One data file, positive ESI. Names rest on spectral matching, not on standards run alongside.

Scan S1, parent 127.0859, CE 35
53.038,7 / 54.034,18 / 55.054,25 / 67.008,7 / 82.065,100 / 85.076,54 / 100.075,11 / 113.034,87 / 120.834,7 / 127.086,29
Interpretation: The ion is C6H11N2O+. May be an in-source fragment. Retention time: 150 s.
Peaks: m/z 127.086 precursor; m/z 100.075 C5H10NO+ (loss of HCN); m/z 85.076 C4H9N2+ (loss of C2H2O); m/z 82.065 C5H8N+ (loss of CH3NO); m/z 55.054 C4H7+ (loss of C2H4N2O); m/z 54.034 C3H4N+ (loss of C3H7NO); m/z 53.038 C4H5+ (loss of C2H6N2O)

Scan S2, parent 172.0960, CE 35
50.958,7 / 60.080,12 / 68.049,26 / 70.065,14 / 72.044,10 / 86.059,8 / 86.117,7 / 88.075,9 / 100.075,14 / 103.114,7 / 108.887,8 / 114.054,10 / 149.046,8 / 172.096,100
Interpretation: The ion is C8H14NO3+. Retention time: 151 s.
Structure candidates for C8H13NO3 [M+H]+, most likely first: 3-morpholin-4-yloxolan-2-one, O=C1OCCC1N1CCOCC1, p=13%; something else, p=87%
Peaks: m/z 172.096 precursor; m/z 114.054 C5H8NO2+ (loss of C3H6O); m/z 100.075 C5H10NO+ (loss of C3H4O2); m/z 88.075 C4H10NO+ (loss of C4H4O2); m/z 86.059 C4H8NO+ (loss of C4H6O2); m/z 72.044 C3H6NO+; m/z 70.065 C4H8N+; m/z 68.049 C4H6N+; m/z 60.080 C3H10N+

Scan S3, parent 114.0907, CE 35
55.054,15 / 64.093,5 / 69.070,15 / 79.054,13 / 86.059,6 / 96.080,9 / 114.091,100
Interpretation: The ion is C6H12NO+. May be an in-source fragment. Retention time: 151 s.
Peaks: m/z 114.091 precursor; m/z 96.080 C6H10N+ (loss of H2O); m/z 86.059 C4H8NO+ (loss of C2H4); m/z 79.054 C6H7+ (loss of H2O + NH3); m/z 69.070 C5H9+ (loss of CH3NO); m/z 55.054 C4H7+ (loss of C2H5NO)

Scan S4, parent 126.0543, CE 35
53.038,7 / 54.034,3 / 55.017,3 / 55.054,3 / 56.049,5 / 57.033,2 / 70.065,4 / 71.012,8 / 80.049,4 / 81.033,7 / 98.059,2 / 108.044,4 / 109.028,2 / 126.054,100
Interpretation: Ion C6H8NO2+, likely [M+H]+ of C6H7NO2; structure open. Retention time: 152 s.
Structure candidates for C6H7NO2 [M+H]+, most likely first: 2-methyl-4H-1,4-oxazepin-5-one, CC1=CNC(=O)C=CO1, p=6%; Cc1occc(=O)c1N (in silico), p=4%; Cc1c(N)occc1=O (in silico), p=3%; something else, p=87%
Peaks: m/z 126.054 precursor; m/z 109.028 C6H5O2+ (loss of NH3); m/z 108.044 C6H6NO+ (loss of H2O); m/z 98.059 C5H8NO+ (loss of CO); m/z 81.033 C5H5O+ (loss of CH3NO); m/z 80.049 C5H6N+ (loss of CH2O2); m/z 71.012 C3H3O2+ (loss of C3H5N); m/z 70.065 C4H8N+ (loss of C2O2); m/z 57.033 C3H5O+ (loss of C3H3NO); m/z 56.049 C3H6N+ (loss of C3H2O2); m/z 55.054 C4H7+ (loss of C2HNO2); m/z 55.017 C3H3O+ (loss of C3H5NO); m/z 54.034 C3H4N+ (loss of C3H4O2); m/z 53.038 C4H5+ (loss of C2H3NO2)

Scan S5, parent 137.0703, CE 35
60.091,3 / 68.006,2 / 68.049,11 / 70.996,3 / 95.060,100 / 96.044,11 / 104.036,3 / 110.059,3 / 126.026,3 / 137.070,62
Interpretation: The ion is C7H9N2O+. Retention time: 153 s.
Peaks: m/z 137.070 precursor; m/z 96.044 C5H6NO+ (loss of C2H3N); m/z 95.060 C5H7N2+ (loss of C2H2O); m/z 68.049 C4H6N+ (loss of C3H3NO)

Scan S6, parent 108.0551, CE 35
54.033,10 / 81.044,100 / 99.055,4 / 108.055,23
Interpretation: Ion C5H6N3+, likely [M+H]+ of C5H5N3; structure open. Retention time: 153 s.
Structure candidates for C5H5N3 [M+H]+, most likely first: 2-(1H-imidazol-5-yl)acetonitrile, N#CCc1cnc[nH]1, p=41%; something else, p=59%
Peaks: m/z 108.055 precursor; m/z 81.044 C4H5N2+ (loss of HCN); m/z 54.033 C3H4N+ (loss of C2H2N2)

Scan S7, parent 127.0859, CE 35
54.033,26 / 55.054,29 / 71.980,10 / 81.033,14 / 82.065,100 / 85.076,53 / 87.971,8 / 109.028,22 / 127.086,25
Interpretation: The ion is C6H11N2O+. Retention time: 154 s.
Peaks: m/z 127.086 precursor; m/z 85.076 C4H9N2+ (loss of C2H2O); m/z 82.065 C5H8N+ (loss of CH3NO); m/z 81.033 C5H5O+ (loss of CH6N2); m/z 55.054 C4H7+ (loss of C2H4N2O); m/z 54.033 C3H4N+ (loss of C3H7NO)

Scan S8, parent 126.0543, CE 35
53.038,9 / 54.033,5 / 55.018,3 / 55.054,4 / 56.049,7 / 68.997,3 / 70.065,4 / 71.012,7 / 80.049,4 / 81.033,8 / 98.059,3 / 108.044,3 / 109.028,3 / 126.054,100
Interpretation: The ion is C6H8NO2+. Retention time: 155 s.
Peaks: m/z 126.054 precursor; m/z 109.028 C6H5O2+ (loss of NH3); m/z 108.044 C6H6NO+ (loss of H2O); m/z 98.059 C5H8NO+ (loss of CO); m/z 81.033 C5H5O+ (loss of CH3NO); m/z 80.049 C5H6N+ (loss of CH2O2); m/z 71.012 C3H3O2+ (loss of C3H5N); m/z 70.065 C4H8N+ (loss of C2O2); m/z 68.997 C3HO2+ (loss of C3H7N); m/z 56.049 C3H6N+ (loss of C3H2O2); m/z 55.054 C4H7+ (loss of C2HNO2); m/z 55.018 C3H3O+ (loss of C3H5NO); m/z 54.033 C3H4N+ (loss of C3H4O2); m/z 53.038 C4H5+ (loss of C2H3NO2)

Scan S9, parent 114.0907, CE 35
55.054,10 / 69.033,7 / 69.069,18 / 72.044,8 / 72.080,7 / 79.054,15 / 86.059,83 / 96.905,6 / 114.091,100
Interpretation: The ion is C6H12NO+. May be an in-source fragment. Retention time: 155 s.
Peaks: m/z 114.091 precursor; m/z 86.059 C4H8NO+ (loss of C2H4); m/z 79.054 C6H7+ (loss of H2O + NH3); m/z 72.080 C4H10N+ (loss of C2H2O); m/z 72.044 C3H6NO+ (loss of C3H6); m/z 69.069 C5H9+ (loss of CH3NO); m/z 69.033 C4H5O+ (loss of C2H7N); m/z 55.054 C4H7+ (loss of C2H5NO)

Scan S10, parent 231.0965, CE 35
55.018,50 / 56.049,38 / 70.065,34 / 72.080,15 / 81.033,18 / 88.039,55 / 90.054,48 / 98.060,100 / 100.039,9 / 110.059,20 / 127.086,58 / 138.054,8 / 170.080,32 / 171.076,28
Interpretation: The ion is C9H15N2O5+. Retention time: 156 s.
Peaks: m/z 171.076 C7H11N2O3+ (loss of C2H4O2); m/z 170.080 C8H12NO3+ (loss of CH3NO2); m/z 138.054 C7H8NO2+ (loss of C2H7NO3); m/z 127.086 C6H11N2O+; m/z 110.059 C6H8NO+; m/z 100.039 C4H6NO2+; m/z 98.060 C5H8NO+; m/z 90.054 C3H8NO2+; m/z 88.039 C3H6NO2+; m/z 81.033 C5H5O+; m/z 72.080 C4H10N+; m/z 70.065 C4H8N+; m/z 56.049 C3H6N+; m/z 55.018 C3H3O+

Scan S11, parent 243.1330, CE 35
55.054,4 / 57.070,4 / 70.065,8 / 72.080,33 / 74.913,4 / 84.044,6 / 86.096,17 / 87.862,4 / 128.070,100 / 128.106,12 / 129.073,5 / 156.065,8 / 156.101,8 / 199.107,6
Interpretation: Ion C11H19N2O4+, likely [M+H]+ of C11H18N2O4; structure open. Likely class: Carboxylic acids and derivatives. Retention time: 159 s.
Peaks: m/z 199.107 C9H15N2O3+ (loss of C2H4O); m/z 156.101 C8H14NO2+ (loss of C3H5NO2); m/z 156.065 C7H10NO3+ (loss of C4H9NO); m/z 128.106 C7H14NO+; m/z 128.070 C6H10NO2+; m/z 86.096 C5H12N+; m/z 84.044 C4H6NO+; m/z 72.080 C4H10N+; m/z 70.065 C4H8N+; m/z 57.070 C4H9+; m/z 55.054 C4H7+

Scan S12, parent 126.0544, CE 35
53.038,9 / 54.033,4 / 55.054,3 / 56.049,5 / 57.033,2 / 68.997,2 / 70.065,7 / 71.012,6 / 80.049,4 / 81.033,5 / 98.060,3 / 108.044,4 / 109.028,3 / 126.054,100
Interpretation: The ion is C6H8NO2+. Retention time: 160 s.
Peaks: m/z 126.054 precursor; m/z 109.028 C6H5O2+ (loss of NH3); m/z 108.044 C6H6NO+ (loss of H2O); m/z 98.060 C5H8NO+ (loss of CO); m/z 81.033 C5H5O+ (loss of CH3NO); m/z 80.049 C5H6N+ (loss of CH2O2); m/z 71.012 C3H3O2+ (loss of C3H5N); m/z 70.065 C4H8N+ (loss of C2O2); m/z 68.997 C3HO2+ (loss of C3H7N); m/z 57.033 C3H5O+ (loss of C3H3NO); m/z 56.049 C3H6N+ (loss of C3H2O2); m/z 55.054 C4H7+ (loss of C2HNO2); m/z 54.033 C3H4N+ (loss of C3H4O2); m/z 53.038 C4H5+ (loss of C2H3NO2)

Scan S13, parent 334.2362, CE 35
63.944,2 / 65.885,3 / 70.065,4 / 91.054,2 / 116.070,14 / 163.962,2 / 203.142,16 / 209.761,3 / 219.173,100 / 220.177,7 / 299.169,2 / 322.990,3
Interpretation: Ion C20H32NO3+, likely [M+H]+ of C20H31NO3; structure open. Retention time: 160 s.
Structure candidates for C20H31NO3 [M+H]+, most likely first: CC(C)(C)c1cc(CN2CCCC2C(=O)O)cc(C(C)(C)C)c1O (in silico), p=22%; something else, p=78%
Peaks: m/z 219.173 C15H23O+; m/z 203.142 C14H19O+; m/z 116.070 C5H10NO2+; m/z 70.065 C4H8N+

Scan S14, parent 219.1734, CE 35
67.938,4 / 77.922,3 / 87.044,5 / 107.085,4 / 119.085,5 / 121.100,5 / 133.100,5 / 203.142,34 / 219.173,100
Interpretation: The ion is C15H23O+. May be an in-source fragment. Retention time: 160 s.
Peaks: m/z 219.173 precursor; m/z 203.142 C14H19O+ (loss of CH4); m/z 133.100 C10H13+ (loss of C5H10O); m/z 121.100 C9H13+ (loss of C6H10O); m/z 119.085 C9H11+; m/z 107.085 C8H11+

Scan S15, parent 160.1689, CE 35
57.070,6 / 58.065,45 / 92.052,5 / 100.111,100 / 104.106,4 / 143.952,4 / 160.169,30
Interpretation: Ion C9H22NO+, likely [M+H]+ of C9H21NO; structure open. Retention time: 161 s.
Structure candidates for C9H21NO [M+H]+, most likely first: 4-[butyl(methyl)amino]butan-2-ol, CCCCN(C)CCC(C)O (in silico), p=15%; something else, p=85%
Peaks: m/z 160.169 precursor; m/z 104.106 C5H14NO+ (loss of C4H8); m/z 100.111 C6H14N+ (loss of C3H8O); m/z 58.065 C3H8N+; m/z 57.070 C4H9+

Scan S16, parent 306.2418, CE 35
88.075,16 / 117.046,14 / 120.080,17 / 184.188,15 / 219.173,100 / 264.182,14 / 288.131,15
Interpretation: The ion is C19H32NO2+. Retention time: 162 s.
Peaks: m/z 219.173 C15H23O+ (loss of C4H9NO); m/z 120.080 C8H10N+; m/z 88.075 C4H10NO+

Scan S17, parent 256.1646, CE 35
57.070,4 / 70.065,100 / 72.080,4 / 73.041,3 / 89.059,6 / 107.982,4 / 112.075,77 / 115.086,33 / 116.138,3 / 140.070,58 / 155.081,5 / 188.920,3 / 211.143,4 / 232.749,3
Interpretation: Ion C12H22N3O3+, likely [M+H]+ of C12H21N3O3; structure open. Retention time: 164 s.
Peaks: m/z 211.143 C11H19N2O2+ (loss of CH3NO); m/z 155.081 C7H11N2O2+; m/z 140.070 C7H10NO2+; m/z 115.086 C5H11N2O+; m/z 112.075 C6H10NO+; m/z 70.065 C4H8N+

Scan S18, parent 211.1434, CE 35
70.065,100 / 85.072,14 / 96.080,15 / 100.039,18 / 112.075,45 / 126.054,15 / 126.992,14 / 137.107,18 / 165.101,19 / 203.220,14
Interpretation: Ion C11H19N2O2+, likely [M+H]+ of C11H18N2O2; structure open. Retention time: 164 s.
Peaks: m/z 165.101 C9H13N2O+ (loss of C2H6O); m/z 137.107 C8H13N2+ (loss of C3H6O2); m/z 126.054 C6H8NO2+ (loss of C5H11N); m/z 112.075 C6H10NO+ (loss of C5H9NO); m/z 100.039 C4H6NO2+; m/z 96.080 C6H10N+; m/z 70.065 C4H8N+

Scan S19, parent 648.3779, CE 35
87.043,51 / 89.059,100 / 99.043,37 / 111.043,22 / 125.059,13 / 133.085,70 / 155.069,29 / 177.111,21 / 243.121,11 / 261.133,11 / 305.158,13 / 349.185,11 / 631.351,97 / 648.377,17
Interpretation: Ion C28H58NO15+, likely [M+NH4]+ of C28H54O15; structure open. Retention time: 164 s.
Structure candidates for C28H54O15 [M+NH4]+, most likely first: OCCOCCOCCOCCOCCOCCOC1COC2C(OCCOCCOCCOCCOCCO)COC12 (in silico), p=8%; O=C(O)CCCCC(=O)OCCOCCOCCOCCOCCOCCOCCOCCOCCOCCOCCO, p=5%; something else, p=87%
Peaks: m/z 648.377 precursor; m/z 631.351 C28H55O15+ (loss of NH3); m/z 349.185 C16H29O8+; m/z 305.158 C14H25O7+; m/z 243.121 C12H19O5+; m/z 177.111 C8H17O4+; m/z 155.069 C8H11O3+; m/z 133.085 C6H13O3+; m/z 125.059 C7H9O2+; m/z 111.043 C6H7O2+; m/z 99.043 C5H7O2+; m/z 89.059 C4H9O2+; m/z 87.043 C4H7O2+

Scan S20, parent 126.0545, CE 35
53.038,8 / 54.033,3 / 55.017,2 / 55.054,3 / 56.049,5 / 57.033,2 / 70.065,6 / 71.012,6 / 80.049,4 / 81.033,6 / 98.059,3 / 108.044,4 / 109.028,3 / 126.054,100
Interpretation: The ion is C6H8NO2+. Retention time: 165 s.
Peaks: m/z 126.054 precursor; m/z 109.028 C6H5O2+ (loss of NH3); m/z 108.044 C6H6NO+ (loss of H2O); m/z 98.059 C5H8NO+ (loss of CO); m/z 81.033 C5H5O+ (loss of CH3NO); m/z 80.049 C5H6N+ (loss of CH2O2); m/z 71.012 C3H3O2+ (loss of C3H5N); m/z 70.065 C4H8N+ (loss of C2O2); m/z 57.033 C3H5O+ (loss of C3H3NO); m/z 56.049 C3H6N+ (loss of C3H2O2); m/z 55.054 C4H7+ (loss of C2HNO2); m/z 55.017 C3H3O+ (loss of C3H5NO); m/z 54.033 C3H4N+ (loss of C3H4O2); m/z 53.038 C4H5+ (loss of C2H3NO2)

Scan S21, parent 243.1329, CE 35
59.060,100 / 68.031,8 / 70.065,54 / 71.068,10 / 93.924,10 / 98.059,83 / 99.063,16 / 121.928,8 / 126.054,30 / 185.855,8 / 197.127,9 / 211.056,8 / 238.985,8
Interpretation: Ion C11H19N2O4+, likely [M+H]+ of C11H18N2O4; structure open. Likely class: Carboxylic acids and derivatives. Retention time: 165 s.
Structure candidates for C11H18N2O4 [M+H]+, most likely first: CC(C)C(NC(=O)C1CCCN1C=O)C(=O)O (in silico), p=8%; CC(C)C(NC(=O)CN1CCCC1=O)C(=O)O, p=5%; something else, p=87%
Peaks: m/z 197.127 C10H17N2O2+ (loss of CH2O2); m/z 126.054 C6H8NO2+; m/z 98.059 C5H8NO+; m/z 70.065 C4H8N+; m/z 59.060 C2H7N2+

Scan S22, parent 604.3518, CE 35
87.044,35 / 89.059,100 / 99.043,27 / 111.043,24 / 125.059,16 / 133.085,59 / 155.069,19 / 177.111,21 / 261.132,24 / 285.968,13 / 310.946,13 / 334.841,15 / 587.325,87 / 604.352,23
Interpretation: Ion C26H54NO14+, likely [M+NH4]+ of C26H50O14; structure open. Retention time: 165 s.
Peaks: m/z 604.352 precursor; m/z 587.325 C26H51O14+ (loss of NH3); m/z 261.132 C12H21O6+; m/z 177.111 C8H17O4+; m/z 155.069 C8H11O3+; m/z 133.085 C6H13O3+; m/z 125.059 C7H9O2+; m/z 111.043 C6H7O2+; m/z 99.043 C5H7O2+; m/z 89.059 C4H9O2+; m/z 87.044 C4H7O2+

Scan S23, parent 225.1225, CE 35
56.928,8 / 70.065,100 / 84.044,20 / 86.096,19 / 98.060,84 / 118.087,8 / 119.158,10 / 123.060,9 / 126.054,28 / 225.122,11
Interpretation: The ion is C11H17N2O3+. Retention time: 166 s.
Structure candidates, most likely first: O=CC1CCCN1C(=O)C1CCCN1C=O as [M+H]+, p=26%; CC(C)C(NC(=O)C1CCCN1C=O)C(=O)O as [M+H-H2O]+ (in silico), p=4%; something else, p=70%
Peaks: m/z 225.122 precursor; m/z 126.054 C6H8NO2+ (loss of C5H9NO); m/z 98.060 C5H8NO+; m/z 86.096 C5H12N+; m/z 84.044 C4H6NO+; m/z 70.065 C4H8N+

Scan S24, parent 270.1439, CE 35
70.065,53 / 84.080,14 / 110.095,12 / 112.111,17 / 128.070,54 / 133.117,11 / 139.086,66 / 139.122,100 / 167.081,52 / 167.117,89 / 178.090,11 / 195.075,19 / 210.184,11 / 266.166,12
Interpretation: Ion formula probably C12H20N3O4+. Retention time: 167 s.
Structure candidates for C12H19N3O4 [M+H]+, most likely first: Pro-Pro-Gly, O=C(O)CNC(=O)C1CCCN1C(=O)C1CCCN1, p=10%; something else, p=90%
Peaks: m/z 195.075 C9H11N2O3+ (loss of C3H9NO); m/z 167.117 C9H15N2O+; m/z 167.081 C8H11N2O2+; m/z 139.122 C8H15N2+; m/z 139.086 C7H11N2O+; m/z 128.070 C6H10NO2+; m/z 112.111 C7H14N+; m/z 110.095 C7H12N+; m/z 84.080 C5H10N+; m/z 70.065 C4H8N+

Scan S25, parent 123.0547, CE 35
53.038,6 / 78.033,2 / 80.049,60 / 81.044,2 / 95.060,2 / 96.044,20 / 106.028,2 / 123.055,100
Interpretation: Level 2: Nicotinamide | C6H6N2O | [M+H]+ | NC(=O)c1cccnc1. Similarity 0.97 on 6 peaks. Retention time: 168 s.
Peaks: m/z 123.055 precursor; m/z 106.028 C6H4NO+ (loss of NH3); m/z 96.044 C5H6NO+ (loss of HCN); m/z 80.049 C5H6N+ (loss of HNCO); m/z 78.033 C5H4N+ (loss of CH3NO); m/z 53.038 C4H5+ (loss of C2H2N2O)

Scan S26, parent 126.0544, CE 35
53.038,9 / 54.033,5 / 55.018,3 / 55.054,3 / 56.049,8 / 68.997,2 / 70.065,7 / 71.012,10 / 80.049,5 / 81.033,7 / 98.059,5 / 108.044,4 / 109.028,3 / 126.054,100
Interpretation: The ion is C6H8NO2+. May be an in-source fragment. Retention time: 168 s.
Peaks: m/z 126.054 precursor; m/z 109.028 C6H5O2+ (loss of NH3); m/z 108.044 C6H6NO+ (loss of H2O); m/z 98.059 C5H8NO+ (loss of CO); m/z 81.033 C5H5O+ (loss of CH3NO); m/z 80.049 C5H6N+ (loss of CH2O2); m/z 71.012 C3H3O2+ (loss of C3H5N); m/z 70.065 C4H8N+ (loss of C2O2); m/z 68.997 C3HO2+ (loss of C3H7N); m/z 56.049 C3H6N+ (loss of C3H2O2); m/z 55.054 C4H7+ (loss of C2HNO2); m/z 55.018 C3H3O+ (loss of C3H5NO); m/z 54.033 C3H4N+ (loss of C3H4O2); m/z 53.038 C4H5+ (loss of C2H3NO2)

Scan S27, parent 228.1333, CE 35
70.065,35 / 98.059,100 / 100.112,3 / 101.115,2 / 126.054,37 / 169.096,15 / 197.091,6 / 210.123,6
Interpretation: Ion C10H18N3O3+, likely [M+H]+ of C10H17N3O3; structure open. Retention time: 169 s.
Structure candidates for C10H17N3O3 [M+H]+, most likely first: CNC(=O)C(C)NC(=O)C1CCCN1C=O (in silico), p=20%; something else, p=80%
Peaks: m/z 210.123 C10H16N3O2+ (loss of H2O); m/z 197.091 C9H13N2O3+ (loss of CH5N); m/z 169.096 C8H13N2O2+ (loss of C2H5NO); m/z 126.054 C6H8NO2+; m/z 98.059 C5H8NO+; m/z 70.065 C4H8N+

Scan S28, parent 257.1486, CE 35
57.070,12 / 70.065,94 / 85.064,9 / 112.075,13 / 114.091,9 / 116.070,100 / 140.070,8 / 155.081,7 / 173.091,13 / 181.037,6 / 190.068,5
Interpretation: Ion C12H21N2O4+, likely [M+H]+ of C12H20N2O4; structure open. Likely class: Carboxylic acids and derivatives. Retention time: 170 s.
Structure candidates for C12H20N2O4 [M+H]+, most likely first: CC(C)CC(=O)NCC(=O)N1CCCC1C(=O)O (in silico), p=7%; CCCCC(=O)NCC(=O)N1CCCC1C(=O)O (in silico), p=3%; something else, p=90%
Peaks: m/z 173.091 C7H13N2O3+ (loss of C5H8O); m/z 155.081 C7H11N2O2+; m/z 140.070 C7H10NO2+; m/z 116.070 C5H10NO2+; m/z 114.091 C6H12NO+; m/z 112.075 C6H10NO+; m/z 85.064 C5H9O+; m/z 70.065 C4H8N+; m/z 57.070 C4H9+

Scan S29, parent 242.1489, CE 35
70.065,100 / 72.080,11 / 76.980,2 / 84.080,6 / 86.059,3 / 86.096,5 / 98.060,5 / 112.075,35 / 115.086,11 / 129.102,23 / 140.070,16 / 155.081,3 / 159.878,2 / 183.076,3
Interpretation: Ion C11H20N3O3+, likely [M+H]+ of C11H19N3O3; structure open. Retention time: 170 s.
Peaks: m/z 140.070 C7H10NO2+; m/z 129.102 C6H13N2O+; m/z 115.086 C5H11N2O+; m/z 112.075 C6H10NO+; m/z 98.060 C5H8NO+; m/z 86.096 C5H12N+; m/z 84.080 C5H10N+; m/z 72.080 C4H10N+; m/z 70.065 C4H8N+

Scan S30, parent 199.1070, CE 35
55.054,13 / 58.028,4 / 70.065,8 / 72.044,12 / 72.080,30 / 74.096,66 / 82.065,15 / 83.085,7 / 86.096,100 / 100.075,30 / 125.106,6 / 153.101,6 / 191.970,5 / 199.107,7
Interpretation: Ion C9H15N2O3+, likely [M+H]+ of C9H14N2O3; structure open. Retention time: 170 s.
Peaks: m/z 199.107 precursor; m/z 153.101 C8H13N2O+ (loss of CH2O2); m/z 125.106 C7H13N2+ (loss of C2H2O3); m/z 100.075 C5H10NO+ (loss of C4H5NO2); m/z 86.096 C5H12N+; m/z 83.085 C6H11+; m/z 82.065 C5H8N+; m/z 74.096 C4H12N+; m/z 72.080 C4H10N+; m/z 72.044 C3H6NO+; m/z 70.065 C4H8N+; m/z 58.028 C2H4NO+; m/z 55.054 C4H7+

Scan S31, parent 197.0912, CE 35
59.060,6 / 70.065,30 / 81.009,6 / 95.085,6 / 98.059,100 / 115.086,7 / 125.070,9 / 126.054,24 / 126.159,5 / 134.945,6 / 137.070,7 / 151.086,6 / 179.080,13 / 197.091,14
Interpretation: The ion is C9H13N2O3+. Retention time: 171 s.
Peaks: m/z 197.091 precursor; m/z 179.080 C9H11N2O2+ (loss of H2O); m/z 151.086 C8H11N2O+ (loss of CH2O2); m/z 137.070 C7H9N2O+ (loss of C2H4O2); m/z 126.054 C6H8NO2+ (loss of C3H5NO); m/z 125.070 C6H9N2O+ (loss of C3H4O2); m/z 115.086 C5H11N2O+ (loss of C4H2O2); m/z 98.059 C5H8NO+ (loss of C4H5NO2); m/z 95.085 C7H11+; m/z 81.009 C3HN2O+; m/z 70.065 C4H8N+; m/z 59.060 C2H7N2+

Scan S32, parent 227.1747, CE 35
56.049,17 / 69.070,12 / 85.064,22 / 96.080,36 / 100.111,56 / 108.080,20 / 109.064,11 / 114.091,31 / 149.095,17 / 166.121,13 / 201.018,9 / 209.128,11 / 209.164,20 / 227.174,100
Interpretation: The ion is C12H23N2O2+. Retention time: 171 s.
Peaks: m/z 227.174 precursor; m/z 209.164 C12H21N2O+ (loss of H2O); m/z 166.121 C10H16NO+ (loss of C2H7NO); m/z 149.095 C10H13O+ (loss of C2H10N2O); m/z 114.091 C6H12NO+; m/z 109.064 C7H9O+; m/z 108.080 C7H10N+; m/z 100.111 C6H14N+; m/z 96.080 C6H10N+; m/z 85.064 C5H9O+; m/z 69.070 C5H9+; m/z 56.049 C3H6N+

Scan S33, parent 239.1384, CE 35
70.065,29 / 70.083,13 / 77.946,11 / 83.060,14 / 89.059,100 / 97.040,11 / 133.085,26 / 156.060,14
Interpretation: The ion is C12H19N2O3+. Retention time: 171 s.
Structure candidates for C12H18N2O3 [M+H]+, most likely first: Secobarbital, C=CCC1(C(C)CCC)C(O)=NC(=O)N=C1O, p=15%; something else, p=85%
Peaks: m/z 97.040 C4H5N2O+; m/z 83.060 C4H7N2+; m/z 70.065 C4H8N+

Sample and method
Organism: Homo sapiens
Instrument: Obitrap ID-X Tribrid
Study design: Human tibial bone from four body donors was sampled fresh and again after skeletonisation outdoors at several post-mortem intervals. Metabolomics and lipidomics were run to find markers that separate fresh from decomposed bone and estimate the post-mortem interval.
Decomposition stage: Fresh
Clinical group: deceased body donor
Time: 2-10 days (fresh, pre-placement)
Material: tibial bone
Method: HILIC, positive ESI, metabolomics
Study: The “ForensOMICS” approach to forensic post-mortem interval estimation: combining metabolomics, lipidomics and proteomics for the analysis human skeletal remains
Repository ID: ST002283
